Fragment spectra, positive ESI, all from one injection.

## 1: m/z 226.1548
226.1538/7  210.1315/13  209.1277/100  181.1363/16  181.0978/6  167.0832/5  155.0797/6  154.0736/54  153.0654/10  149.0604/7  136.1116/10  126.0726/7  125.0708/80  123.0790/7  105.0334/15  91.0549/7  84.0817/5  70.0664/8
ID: C11H20N3O2+; most likely C11H19N3O2 as [M+H]+. No structure assigned. Likely class: Carboxylic acids and derivatives. Elutes at 0.3 min.
Structure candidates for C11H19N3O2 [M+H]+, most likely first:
  0.30 NCCCCC1NC(=O)C2CCCN2C1=O
  0.70 something else
Fragment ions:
  226.1538 C11H20N3O2+ precursor
  209.1277 C11H17N2O2+ (NH3 lost)
  181.0978 C9H13N2O2+ (C2H7N lost)
  154.0736 C7H10N2O2+•
  153.0654 C7H9N2O2+ (C4H11N lost)
  136.1116 C9H14N+ (C2H6N2O2 lost)
  125.0708 C6H9N2O+
  105.0334 C7H5O+
  91.0549 C7H7+
  84.0817 C5H10N+

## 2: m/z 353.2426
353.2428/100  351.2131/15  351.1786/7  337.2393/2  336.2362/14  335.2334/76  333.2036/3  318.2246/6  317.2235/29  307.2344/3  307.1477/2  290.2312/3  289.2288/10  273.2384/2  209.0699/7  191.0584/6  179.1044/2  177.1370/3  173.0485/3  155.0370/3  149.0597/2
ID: C19H33N2O4+; most likely C19H32N2O4 as [M+H]+. No structure assigned. Likely class: Fatty Acyls. Elutes at 3.8 min.
Fragment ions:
  353.2428 C19H33N2O4+ precursor
  335.2334 C19H31N2O3+ (H2O lost)
  317.2235 C19H29N2O2+ (2 H2O lost)
  289.2288 C18H29N2O+ (CH2O2 + H2O lost)

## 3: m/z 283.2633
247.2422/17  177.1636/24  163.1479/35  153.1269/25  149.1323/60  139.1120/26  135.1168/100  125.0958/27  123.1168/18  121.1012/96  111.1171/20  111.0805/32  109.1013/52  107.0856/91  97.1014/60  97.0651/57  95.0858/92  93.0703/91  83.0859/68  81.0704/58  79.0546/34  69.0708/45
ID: Ion formula C18H35O2+; adduct and structure open. Likely class: Fatty Acyls. Elutes at 7.1 min.
Fragment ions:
  247.2422 C18H31+ (2 H2O lost)
  153.1269 C10H17O+
  149.1323 C11H17+
  139.1120 C9H15O+
  135.1168 C10H15+
  125.0958 C8H13O+
  123.1168 C9H15+
  121.1012 C9H13+
  111.1171 C8H15+
  111.0805 C7H11O+
  109.1013 C8H13+
  107.0856 C8H11+
  97.1014 C7H13+
  97.0651 C6H9O+
  95.0858 C7H11+
  93.0703 C7H9+
  83.0859 C6H11+
  81.0704 C6H9+
  79.0546 C6H7+
  69.0708 C5H9+

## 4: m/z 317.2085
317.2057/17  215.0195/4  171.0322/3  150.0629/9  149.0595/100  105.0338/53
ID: Ion formula C18H30NaO3+; adduct and structure open. This ion alone may not settle the call. Elutes at 6.7 min.
Fragment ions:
  317.2057 C18H30NaO3+ precursor
  149.0595 C9H9O2+
  105.0338 C7H5O+

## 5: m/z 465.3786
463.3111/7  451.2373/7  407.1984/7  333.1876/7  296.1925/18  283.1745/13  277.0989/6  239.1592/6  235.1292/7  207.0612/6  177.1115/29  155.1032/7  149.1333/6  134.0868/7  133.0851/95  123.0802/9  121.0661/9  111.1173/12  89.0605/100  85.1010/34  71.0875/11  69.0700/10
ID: C25H53O7+; most likely C25H52O7 as [M+H]+. No structure assigned. Likely class: Organooxygen compounds. Elutes at 7.3 min.
Structure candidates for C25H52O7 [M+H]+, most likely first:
  0.42 CCCCCCCCCCCCCOCCOCCOCCOCCOCCOCCO
  0.05 CC(C)CCCCCCCCCCOCCOCCOCCOCCOCCOCCO
  0.53 something else
Fragment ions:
  283.1745 C12H27O7+
  149.1333 C11H17+
  111.1173 C8H15+
  85.1010 C6H13+
  69.0700 C5H9+

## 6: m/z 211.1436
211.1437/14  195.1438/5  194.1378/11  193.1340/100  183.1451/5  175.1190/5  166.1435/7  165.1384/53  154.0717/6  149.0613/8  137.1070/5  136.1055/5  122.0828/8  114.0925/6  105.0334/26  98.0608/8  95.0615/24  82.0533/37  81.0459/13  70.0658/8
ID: C11H19N2O2+; most likely C11H18N2O2 as [M+H]+. No structure assigned. Likely class: Fatty Acyls. Elutes at 2.3 min.
Structure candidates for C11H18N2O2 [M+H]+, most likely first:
  0.44 8-(1H-imidazol-5-yl)octanoic acid, O=C(O)CCCCCCCc1cnc[nH]1
  0.56 something else
Fragment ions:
  211.1437 C11H19N2O2+ precursor
  193.1340 C11H17N2O+ (H2O lost)
  165.1384 C10H17N2+ (CH2O2 lost)
  137.1070 C8H13N2+ (C3H6O2 lost)
  105.0334 C7H5O+
  98.0608 C5H8NO+
  70.0658 C4H8N+

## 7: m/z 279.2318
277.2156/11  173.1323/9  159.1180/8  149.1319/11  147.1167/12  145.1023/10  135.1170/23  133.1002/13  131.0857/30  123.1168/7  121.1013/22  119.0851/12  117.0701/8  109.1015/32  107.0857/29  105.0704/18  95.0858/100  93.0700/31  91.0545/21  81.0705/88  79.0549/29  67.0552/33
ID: Lipid FA 18:3 (C18H30O2, [M+H]+), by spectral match. The chain is known only by its carbons and double bonds. Belongs to fatty acid. Elutes at 6.6 min.
Fragment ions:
  149.1319 C11H17+
  147.1167 C11H15+
  135.1170 C10H15+
  133.1002 C10H13+
  131.0857 C10H11+
  123.1168 C9H15+
  121.1013 C9H13+
  119.0851 C9H11+
  117.0701 C9H9+
  109.1015 C8H13+
  107.0857 C8H11+
  105.0704 C8H9+
  95.0858 C7H11+
  93.0700 C7H9+
  91.0545 C7H7+
  81.0705 C6H9+
  79.0549 C6H7+
  67.0552 C5H7+

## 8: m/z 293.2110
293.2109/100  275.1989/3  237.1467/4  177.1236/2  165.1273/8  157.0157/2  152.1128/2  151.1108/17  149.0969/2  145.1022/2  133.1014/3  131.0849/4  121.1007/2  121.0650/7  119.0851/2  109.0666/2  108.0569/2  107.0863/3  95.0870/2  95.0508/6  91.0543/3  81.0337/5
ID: Ion formula C18H29O3+; adduct and structure open. Elutes at 6.2 min.
Fragment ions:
  293.2109 C18H29O3+ precursor
  275.1989 C18H27O2+ (H2O lost)
  165.1273 C11H17O+
  151.1108 C10H15O+
  149.0969 C10H13O+
  145.1022 C11H13+
  133.1014 C10H13+
  131.0849 C10H11+
  121.1007 C9H13+
  121.0650 C8H9O+
  119.0851 C9H11+
  108.0569 C7H8O+•
  107.0863 C8H11+
  91.0543 C7H7+
  81.0337 C5H5O+

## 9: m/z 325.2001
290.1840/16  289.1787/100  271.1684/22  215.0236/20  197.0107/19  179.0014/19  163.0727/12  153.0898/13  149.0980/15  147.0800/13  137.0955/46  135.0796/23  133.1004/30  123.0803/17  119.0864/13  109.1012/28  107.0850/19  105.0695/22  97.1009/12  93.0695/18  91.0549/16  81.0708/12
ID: Ion formula probably C18H29O5+. Elutes at 4.7 min.
Fragment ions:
  289.1787 C18H25O3+ (2 H2O lost)
  271.1684 C18H23O2+ (3 H2O lost)
  147.0800 C10H11O+
  137.0955 C9H13O+
  135.0796 C9H11O+
  133.1004 C10H13+
  119.0864 C9H11+
  109.1012 C8H13+
  107.0850 C8H11+
  105.0695 C8H9+
  97.1009 C7H13+
  93.0695 C7H9+
  91.0549 C7H7+
  81.0708 C6H9+

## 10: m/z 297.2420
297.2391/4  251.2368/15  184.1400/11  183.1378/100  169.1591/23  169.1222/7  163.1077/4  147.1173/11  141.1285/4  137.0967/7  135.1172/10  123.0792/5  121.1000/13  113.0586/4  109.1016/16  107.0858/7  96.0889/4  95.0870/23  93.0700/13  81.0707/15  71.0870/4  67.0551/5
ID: Ion formula C18H33O3+; adduct and structure open. Elutes at 7.0 min.
Fragment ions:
  297.2391 C18H33O3+ precursor
  251.2368 C17H31O+ (CH2O2 lost)
  183.1378 C11H19O2+
  169.1591 C11H21O+
  169.1222 C10H17O2+
  147.1173 C11H15+
  141.1285 C9H17O+
  137.0967 C9H13O+
  135.1172 C10H15+
  109.1016 C8H13+
  107.0858 C8H11+
  93.0700 C7H9+
  81.0707 C6H9+
  67.0551 C5H7+

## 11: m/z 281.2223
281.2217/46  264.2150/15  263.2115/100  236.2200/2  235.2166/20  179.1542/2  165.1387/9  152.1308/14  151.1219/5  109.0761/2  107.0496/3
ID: C16H29N2O2+; most likely C16H28N2O2 as [M+H]+. No structure assigned. Elutes at 4.1 min.
Fragment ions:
  281.2217 C16H29N2O2+ precursor
  263.2115 C16H27N2O+ (H2O lost)
  235.2166 C15H27N2+ (CH2O2 lost)
  165.1387 C10H17N2+
  151.1219 C9H15N2+

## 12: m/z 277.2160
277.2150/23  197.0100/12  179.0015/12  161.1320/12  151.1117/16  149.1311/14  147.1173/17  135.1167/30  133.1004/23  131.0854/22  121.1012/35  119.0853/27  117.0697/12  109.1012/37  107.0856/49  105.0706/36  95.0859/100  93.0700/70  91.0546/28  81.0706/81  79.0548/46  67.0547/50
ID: Ion formula C18H29O2+; adduct and structure open. Elutes at 6.7 min.
Fragment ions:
  277.2150 C18H29O2+ precursor
  161.1320 C12H17+
  151.1117 C10H15O+
  147.1173 C11H15+
  135.1167 C10H15+
  133.1004 C10H13+
  131.0854 C10H11+
  121.1012 C9H13+
  119.0853 C9H11+
  117.0697 C9H9+
  109.1012 C8H13+
  107.0856 C8H11+
  105.0706 C8H9+
  95.0859 C7H11+
  93.0700 C7H9+
  91.0546 C7H7+
  81.0706 C6H9+
  79.0548 C6H7+
  67.0547 C5H7+

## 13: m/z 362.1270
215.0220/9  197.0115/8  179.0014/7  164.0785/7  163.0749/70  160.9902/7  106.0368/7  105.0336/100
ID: No annotation. Elutes at 6.7 min.

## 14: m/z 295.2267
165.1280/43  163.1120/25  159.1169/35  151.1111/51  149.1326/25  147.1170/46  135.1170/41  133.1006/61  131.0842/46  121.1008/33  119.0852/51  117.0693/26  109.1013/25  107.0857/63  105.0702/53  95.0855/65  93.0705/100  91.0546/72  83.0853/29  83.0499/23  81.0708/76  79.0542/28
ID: Ion formula C18H31O3+; adduct and structure open. Elutes at 6.6 min.
Fragment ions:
  165.1280 C11H17O+
  163.1120 C11H15O+
  159.1169 C12H15+
  151.1111 C10H15O+
  149.1326 C11H17+
  147.1170 C11H15+
  135.1170 C10H15+
  133.1006 C10H13+
  121.1008 C9H13+
  119.0852 C9H11+
  117.0693 C9H9+
  109.1013 C8H13+
  107.0857 C8H11+
  105.0702 C8H9+
  95.0855 C7H11+
  93.0705 C7H9+
  91.0546 C7H7+
  83.0853 C6H11+
  83.0499 C5H7O+
  81.0708 C6H9+
  79.0542 C6H7+

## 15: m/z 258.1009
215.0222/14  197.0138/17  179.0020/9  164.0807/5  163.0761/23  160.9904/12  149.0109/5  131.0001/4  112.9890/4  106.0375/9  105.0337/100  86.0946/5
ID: Not annotated. Elutes at 4.6 min.

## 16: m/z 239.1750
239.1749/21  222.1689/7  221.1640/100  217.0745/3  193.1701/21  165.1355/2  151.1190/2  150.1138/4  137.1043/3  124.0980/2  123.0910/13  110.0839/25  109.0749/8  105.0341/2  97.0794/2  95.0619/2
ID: C13H23N2O2+; most likely C13H22N2O2 as [M+H]+. No structure assigned. Elutes at 3.1 min.
Fragment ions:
  239.1749 C13H23N2O2+ precursor
  221.1640 C13H21N2O+ (H2O lost)
  193.1701 C12H21N2+ (CH2O2 lost)
  109.0749 C6H9N2+

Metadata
Species: Homo sapiens
Mass spectrometer: maXis
Study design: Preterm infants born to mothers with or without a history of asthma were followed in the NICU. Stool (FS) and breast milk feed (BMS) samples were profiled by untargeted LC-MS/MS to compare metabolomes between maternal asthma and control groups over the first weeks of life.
Material: milk feed
Clinical group: preterm infant
Method: C18 RP-UHPLC, positive mode, Bruker maXis
Title: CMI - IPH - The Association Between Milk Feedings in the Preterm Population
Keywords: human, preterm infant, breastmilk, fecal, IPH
